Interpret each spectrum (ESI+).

spec = Spectrum(spectrum="F1", precursor_mz=411.3627, charge="1+", masses=[411.363, 191.180, 203.179, 135.118, 109.100, 175.147, 95.086, 133.102, 217.197, 161.133], heights=[100, 25, 23, 18, 16, 16, 15, 15, 14, 14], ion=["C29H47O+ precursor", "C14H23+", "C15H23+", "C10H15+", "C8H13+", "", "C7H11+", "C10H13+", "", "C12H17+"])
Interpretation: The ion is C29H47O+. Class: Prenol lipids. Retention time: 441 s.

spec = Spectrum(spectrum="F2", precursor_mz=303.2685, charge="1+", masses=[303.268, 81.034, 121.102, 95.085, 81.070, 79.054, 131.086, 97.102, 121.064, 123.083], heights=[100, 88, 40, 38, 37, 28, 25, 24, 23, 20], ion=["C21H35O+ precursor", "C5H5O+", "C9H13+", "C7H11+", "C6H9+", "C6H7+", "C10H11+", "C7H13+", "", ""])
Interpretation: The ion is C21H35O+. Retention time: 441 s.
Ranked candidates for C21H34O [M+H]+: 2-[(8Z,11Z)-heptadeca-8,11-dienyl]furan, CCCCCC=CCC=CCCCCCCCc1ccco1: 0.11; none of these: 0.89

spec = Spectrum(spectrum="F3", precursor_mz=427.3572, charge="1+", masses=[165.091, 427.356, 205.124, 219.137, 191.107, 231.137, 203.108, 177.092, 95.085, 166.094], heights=[100, 93, 21, 10, 8, 7, 7, 7, 6, 6], ion=["C10H13O2+", "C29H47O2+ precursor", "", "C14H19O2+", "C12H15O2+", "C15H19O2+", "C13H15O2+", "C11H13O2+", "C7H11+", ""])
Interpretation: The ion is C29H47O2+. Class: Prenol lipids. Retention time: 449 s.

spec = Spectrum(spectrum="F4", precursor_mz=401.3418, charge="1+", masses=[137.060, 177.092, 191.107, 401.340, 163.075, 138.063, 151.076], heights=[100, 30, 11, 10, 7, 7, 5], ion=["C8H9O2+", "C11H13O2+", "C12H15O2+", "C27H45O2+ precursor", "C10H11O2+", "", "C9H11O2+"])
Interpretation: The ion is C27H45O2+. Class: Prenol lipids. Retention time: 454 s.
Ranked candidates for C27H44O2 [M+H]+: CC(=CCCC1(C)CCc2cc(O)cc(C)c2O1)CCCC(C)CCCC(C)C: 0.30; none of these: 0.70

spec = Spectrum(spectrum="F5", precursor_mz=401.3420, charge="1+", masses=[137.060, 177.091, 191.107, 401.342, 138.063, 163.075, 151.076], heights=[100, 27, 11, 9, 8, 8, 5], ion=["C8H9O2+", "C11H13O2+", "C12H15O2+", "C27H45O2+ precursor", "", "C10H11O2+", "C9H11O2+"])
Interpretation: The ion is C27H45O2+. Class: Prenol lipids. Retention time: 455 s.
Ranked candidates for C27H44O2 [M+H]+: CC(=CCCC1(C)CCc2cc(O)cc(C)c2O1)CCCC(C)CCCC(C)C: 0.30; none of these: 0.70

spec = Spectrum(spectrum="F6", precursor_mz=401.3417, charge="1+", masses=[137.060, 177.091, 191.107, 401.341, 163.075, 138.064, 151.076], heights=[100, 26, 13, 11, 9, 9, 5], ion=["C8H9O2+", "C11H13O2+", "C12H15O2+", "C27H45O2+ precursor", "C10H11O2+", "", "C9H11O2+"])
Interpretation: The ion is C27H45O2+. Retention time: 456 s.
Ranked candidates for C27H44O2 [M+H]+: CC(=CCCC1(C)CCc2cc(O)cc(C)c2O1)CCCC(C)CCCC(C)C: 0.30; none of these: 0.70

spec = Spectrum(spectrum="F7", precursor_mz=419.3522, charge="1+", masses=[177.091, 137.060, 191.107, 400.333, 401.340, 419.347, 163.077, 178.093, 138.065, 402.337], heights=[100, 80, 46, 40, 35, 32, 18, 13, 11, 7], ion=["C11H13O2+", "C8H9O2+", "C12H15O2+", "C27H44O2+•", "C27H45O2+ loss of H2O", "", "", "", "", ""])
Interpretation: The ion is C27H47O3+. Class: Prenol lipids. Retention time: 461 s.

spec = Spectrum(spectrum="F8", precursor_mz=419.3546, charge="1+", masses=[137.060, 177.091, 400.333, 191.106, 401.339, 163.075, 178.095, 138.064, 192.111, 123.118], heights=[100, 88, 52, 39, 35, 14, 13, 11, 5, 5], ion=["C8H9O2+", "C11H13O2+", "C27H44O2+•", "C12H15O2+", "", "C10H11O2+", "", "", "", "C9H15+"])
Interpretation: C27H47O3+; most likely C27H46O3 as [M+H]+. No structure assigned. Class: Prenol lipids. Retention time: 462 s.
Ranked candidates for C27H46O3 [M+H]+: Cc1cc(O)cc2c1OC(C)(CCCC(C)CCCC(C)CCCC(C)CO)CC2: 0.49; none of these: 0.51

spec = Spectrum(spectrum="F9", precursor_mz=384.3477, charge="1+", masses=[338.343, 83.086, 221.050, 123.117, 340.350, 227.083, 367.324, 217.198, 339.340, 226.229], heights=[100, 23, 14, 14, 13, 13, 12, 10, 10, 10], ion=["C22H44NO+ loss of CH2O2", "C6H11+", "", "C9H15+", "", "", "", "", "", ""])
Interpretation: The ion is C23H46NO3+. Retention time: 462 s.

spec = Spectrum(spectrum="F10", precursor_mz=459.3474, charge="1+", masses=[165.091, 459.347, 413.342, 441.337, 205.123, 442.340, 414.344, 166.094, 149.096, 443.352], heights=[100, 48, 39, 35, 14, 13, 13, 12, 6, 6], ion=["C10H13O2+", "C29H47O4+ precursor", "C28H45O2+ loss of CH2O2", "C29H45O3+ loss of H2O", "C13H17O2+", "", "", "", "C10H13O+", ""])
Interpretation: The ion is C29H47O4+. Retention time: 467 s.

spec = Spectrum(spectrum="F11", precursor_mz=459.3477, charge="1+", masses=[165.091, 459.347, 413.343, 441.336, 205.123, 442.338, 414.346, 166.093, 149.095, 137.097], heights=[100, 38, 34, 31, 12, 10, 9, 9, 6, 5], ion=["C10H13O2+", "C29H47O4+ precursor", "C28H45O2+ loss of CH2O2", "C29H45O3+ loss of H2O", "C13H17O2+", "", "", "", "C10H13O+", "C9H13O+"])
Interpretation: The ion is C29H47O4+. Class: Prenol lipids. Retention time: 468 s.

spec = Spectrum(spectrum="F12", precursor_mz=433.3683, charge="1+", masses=[151.075, 191.107, 433.363, 414.350, 415.356, 152.080, 205.123, 150.068, 177.090], heights=[100, 23, 14, 13, 12, 10, 7, 4, 4], ion=["C9H11O2+", "C12H15O2+", "C28H49O3+ precursor", "C28H46O2+•", "C28H47O2+ loss of H2O", "", "C13H17O2+", "", "C11H13O2+"])
Interpretation: C28H49O3+; most likely C28H48O3 as [M+H]+. No structure assigned. Class: Prenol lipids. Retention time: 476 s.
Ranked candidates for C28H48O3 [M+H]+: 13'-Hydroxy-gamma-tocopherol, Cc1c(O)cc2c(c1C)OC(C)(CCCC(C)CCCC(C)CCCC(C)CO)CC2: 0.30; Cc1cc(O)c(C)c2c1OC(C)(CCCC(C)CCCC(C)CCCC(C)CO)CC2 (in silico): 0.04; none of these: 0.66

spec = Spectrum(spectrum="F13", precursor_mz=437.3422, charge="1+", masses=[437.342, 83.049, 177.127, 339.268, 152.076, 121.101, 163.111, 119.084, 151.074, 145.101], heights=[100, 31, 28, 15, 9, 8, 8, 8, 8, 7], ion=["C30H45O2+ precursor", "C5H7O+", "C12H17O+", "C24H35O+ loss of C6H10O", "", "C9H13+", "C11H15O+", "", "", "C11H13+"])
Interpretation: C30H45O2+; most likely C30H44O2 as [M+H]+. No structure assigned. Retention time: 478 s.
Ranked candidates for C30H44O2 [M+H]+: CC(C)=CC(=O)CC(C)C1CCC2(C)C3CCC4C(C)(C)C(=O)C=CC45CC35CCC12C: 0.29; none of these: 0.71

spec = Spectrum(spectrum="F14", precursor_mz=433.3701, charge="1+", masses=[151.075, 191.107, 152.081, 414.348, 415.354, 205.125, 150.068, 123.081, 192.108], heights=[100, 23, 15, 9, 9, 8, 5, 5, 4], ion=["C9H11O2+", "C12H15O2+", "", "", "", "", "", "C8H11O+", ""])
Interpretation: C28H49O3+; most likely C28H48O3 as [M+H]+. No structure assigned. Class: Prenol lipids. Retention time: 478 s.
Ranked candidates for C28H48O3 [M+H]+: 13'-Hydroxy-gamma-tocopherol, Cc1c(O)cc2c(c1C)OC(C)(CCCC(C)CCCC(C)CCCC(C)CO)CC2: 0.30; Cc1cc(O)c(C)c2c1OC(C)(CCCC(C)CCCC(C)CCCC(C)CO)CC2 (in silico): 0.04; none of these: 0.66

spec = Spectrum(spectrum="F15", precursor_mz=445.3681, charge="1+", masses=[427.358, 165.091, 428.363, 429.368, 205.123, 164.084, 191.107, 166.095, 177.092, 203.108], heights=[100, 80, 62, 17, 16, 9, 8, 6, 6, 6], ion=["C29H47O2+ loss of H2O", "C10H13O2+", "C29H48O2+•", "", "C13H17O2+", "", "C12H15O2+", "", "C11H13O2+", "C13H15O2+"])
Interpretation: The ion is C29H49O3+. Class: Prenol lipids. Retention time: 485 s.

spec = Spectrum(spectrum="F16", precursor_mz=445.3685, charge="1+", masses=[427.357, 165.091, 428.364, 429.368, 205.123, 166.095, 164.084, 177.091, 203.107, 231.138], heights=[100, 89, 69, 15, 15, 9, 9, 8, 7, 6], ion=["C29H47O2+ loss of H2O", "C10H13O2+", "C29H48O2+•", "", "C13H17O2+", "", "", "C11H13O2+", "C13H15O2+", "C15H19O2+"])
Interpretation: The ion is C29H49O3+. Class: Prenol lipids. Retention time: 486 s.

spec = Spectrum(spectrum="F17", precursor_mz=338.3423, charge="1+", masses=[338.343, 321.315, 303.304, 97.102, 322.318, 123.118, 83.087, 149.135, 170.157, 114.092], heights=[100, 15, 6, 5, 5, 4, 3, 3, 3, 3], ion=["C22H44NO+ precursor", "C22H41O+ loss of NH3", "C22H39+ loss of H2O + NH3", "C7H13+", "", "", "", "", "", "C6H12NO+"])
Interpretation: C22H44NO+; most likely C22H43NO as [M+H]+. No structure assigned. Class: Fatty Acyls. Retention time: 503 s.

spec = Spectrum(spectrum="F18", precursor_mz=338.3419, charge="1+", masses=[338.341, 321.314, 83.086, 303.304, 114.092, 97.101, 135.117, 81.069, 128.107, 95.086], heights=[100, 18, 7, 7, 4, 4, 4, 4, 4, 3], ion=["C22H44NO+ precursor", "C22H41O+ loss of NH3", "C6H11+", "C22H39+ loss of H2O + NH3", "C6H12NO+", "C7H13+", "C10H15+", "C6H9+", "C7H14NO+", "C7H11+"])
Interpretation: C22H44NO+; most likely C22H43NO as [M+H]+. No structure assigned. Class: Fatty Acyls. Retention time: 504 s.

spec = Spectrum(spectrum="F19", precursor_mz=463.3788, charge="1+", masses=[463.378, 445.368, 139.075, 127.074, 446.371, 417.376, 347.325, 447.372, 319.300, 373.311], heights=[100, 23, 22, 11, 9, 6, 4, 4, 3, 3], ion=["C29H51O4+ precursor", "C29H49O3+ loss of H2O", "C8H11O2+", "", "", "", "", "", "C22H39O+", "C25H41O2+ loss of C4H10O2"])
Interpretation: The ion is C29H51O4+. Retention time: 512 s.

spec = Spectrum(spectrum="F20", precursor_mz=425.3781, charge="1+", masses=[425.376, 109.101, 135.116, 95.085, 205.195, 231.211, 121.102, 191.179, 159.117, 161.134], heights=[100, 37, 25, 24, 22, 21, 18, 18, 17, 15], ion=["", "C8H13+", "C10H15+", "C7H11+", "C15H25+", "C17H27+", "C9H13+", "C14H23+", "C12H15+", "C12H17+"])
Interpretation: The ion is C30H49O+. Class: Prenol lipids. Retention time: 530 s.

spec = Spectrum(spectrum="F21", precursor_mz=419.3526, charge="1+", masses=[419.352, 153.055, 154.059, 125.060, 141.055], heights=[100, 73, 7, 5, 4], ion=["C27H47O3+ precursor", "C8H9O3+", "", "C7H9O2+", "C7H9O3+"])
Interpretation: C27H47O3+; most likely C27H46O3 as [M+H]+. No structure assigned. Retention time: 540 s.
Ranked candidates for C27H46O3 [M+H]+: CCCCCCCCCCCCCCCCCCCCC1=CC(=O)C=C(OC)C1=O (in silico): 0.08; COc1c(O)cc(O)cc1CCC(C)CCCC(C)CCCC(C)CCC=C(C)C: 0.04; none of these: 0.88

spec = Spectrum(spectrum="F22", precursor_mz=419.3522, charge="1+", masses=[153.055, 419.351, 125.059, 154.060], heights=[100, 92, 8, 5], ion=["C8H9O3+", "C27H47O3+ precursor", "C7H9O2+", ""])
Interpretation: C27H47O3+; most likely C27H46O3 as [M+H]+. No structure assigned. Retention time: 541 s.
Ranked candidates for C27H46O3 [M+H]+: CCCCCCCCCCCCCCCCCCCCC1=CC(=O)C=C(OC)C1=O (in silico): 0.08; COc1c(O)cc(O)cc1CCC(C)CCCC(C)CCCC(C)CCC=C(C)C: 0.04; none of these: 0.88

spec = Spectrum(spectrum="F23", precursor_mz=429.3727, charge="1+", masses=[429.373, 165.091, 163.112, 427.302, 205.124, 427.363, 177.090, 191.105, 219.138, 166.094], heights=[100, 48, 16, 9, 8, 6, 6, 5, 5, 5], ion=["C29H49O2+ precursor", "C10H13O2+", "C11H15O+", "", "", "", "C11H13O2+", "", "C14H19O2+", ""])
Interpretation: Best ion formula, uncertain: C29H49O2+. Retention time: 549 s.

spec = Spectrum(spectrum="F24", precursor_mz=531.4037, charge="1+", masses=[165.091, 430.381, 265.107, 431.385, 531.404, 164.083, 153.093, 266.112, 166.095, 432.394], heights=[100, 93, 92, 52, 47, 16, 11, 10, 10, 9], ion=["C10H13O2+", "C29H50O2+•", "C14H17O5+", "", "C33H55O5+ precursor", "C10H12O2+•", "", "", "", ""])
Interpretation: C33H54O5, [M+H]+: vitamin e succinate or an isomer (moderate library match). Cc1c(C)c2c(c(C)c1OC(=O)CCC(=O)O)CCC(C)(CCCC(C)CCCC(C)CCCC(C)C)O2 Chain isomers are possible. Retention time: 554 s.

spec = Spectrum(spectrum="F25", precursor_mz=531.4042, charge="1+", masses=[430.382, 165.091, 265.108, 431.387, 531.405, 164.085, 166.096, 149.096, 432.387, 513.393], heights=[100, 78, 56, 48, 30, 13, 11, 10, 7, 6], ion=["C29H50O2+•", "C10H13O2+", "C14H17O5+", "", "", "", "", "C10H13O+", "", "C33H53O4+ loss of H2O"])
Interpretation: C33H54O5, [M+H]+: vitamin e succinate or an isomer (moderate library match). Cc1c(C)c2c(c(C)c1OC(=O)CCC(=O)O)CCC(C)(CCCC(C)CCCC(C)CCCC(C)C)O2 Branching and double-bond position are not determined by this spectrum. Class: Lipids and lipid-like molecules / Prenol lipids. Retention time: 555 s.

spec = Spectrum(spectrum="F26", precursor_mz=429.3726, charge="1+", masses=[429.373, 165.091, 191.107, 177.091, 163.111, 167.069, 427.304, 205.124, 149.097, 166.095], heights=[100, 48, 10, 10, 8, 8, 6, 6, 6, 4], ion=["C29H49O2+ precursor", "C10H13O2+", "C12H15O2+", "C11H13O2+", "C11H15O+", "", "", "C13H17O2+", "C10H13O+", ""])
Interpretation: The ion is C29H49O2+. Retention time: 557 s.

spec = Spectrum(spectrum="F27", precursor_mz=429.3756, charge="1+", masses=[429.372, 165.091, 427.356, 205.121, 191.108, 167.070, 163.111, 427.301, 177.091, 137.096], heights=[100, 77, 11, 9, 8, 8, 8, 8, 7, 7], ion=["C29H49O2+ precursor", "C10H13O2+", "", "", "", "", "C11H15O+", "", "C11H13O2+", "C9H13O+"])
Interpretation: The ion is C29H49O2+. Class: Prenol lipids. Retention time: 561 s.
Ranked candidates for C29H48O2 [M+H]+: Cc1c(C)c2c(c(C)c1O)CCC(C)(C=CCC(C)CCCC(C)CCCC(C)C)O2: 0.26; none of these: 0.74

spec = Spectrum(spectrum="F28", precursor_mz=583.5315, charge="1+", masses=[283.263, 265.253, 284.267, 266.258, 247.240, 181.157, 547.512, 177.162, 111.115, 123.118], heights=[100, 58, 26, 10, 10, 8, 7, 6, 5, 4], ion=["C18H35O2+", "C18H33O+", "", "", "", "", "C36H67O3+ loss of 2 H2O", "", "", ""])
Interpretation: C36H71O5+; most likely C36H70O5 as [M+H]+. No structure assigned. Class: Fatty Acyls. Retention time: 575 s.
Ranked candidates for C36H70O5 [M+H]+: 12-(12-hydroxyoctadecanoyloxy)octadecanoic acid, CCCCCCC(O)CCCCCCCCCCC(=O)OC(CCCCCC)CCCCCCCCCCC(=O)O: 0.13; 12-(7-hydroxyoctadecanoyloxy)octadecanoic acid, CCCCCCCCCCCC(O)CCCCCC(=O)OC(CCCCCC)CCCCCCCCCCC(=O)O: 0.06; none of these: 0.81

spec = Spectrum(spectrum="F29", precursor_mz=429.3734, charge="1+", masses=[429.374, 165.092, 205.122, 191.107, 163.113, 177.090, 427.305, 166.095, 219.139, 164.083], heights=[100, 52, 9, 8, 7, 6, 6, 5, 5, 4], ion=["C29H49O2+ precursor", "C10H13O2+", "C13H17O2+", "C12H15O2+", "C11H15O+", "C11H13O2+", "", "", "C14H19O2+", ""])
Interpretation: The ion is C29H49O2+. Class: Prenol lipids. Retention time: 583 s.

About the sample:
Organism: Homo sapiens
Acquired on: maXis impact HD
Study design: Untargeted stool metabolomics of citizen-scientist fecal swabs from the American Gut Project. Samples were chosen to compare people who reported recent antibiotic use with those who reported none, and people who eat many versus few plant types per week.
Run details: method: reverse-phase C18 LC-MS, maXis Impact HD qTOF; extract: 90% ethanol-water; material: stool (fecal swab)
Dataset: American Gut Phase 1 - Metabolomics
MassIVE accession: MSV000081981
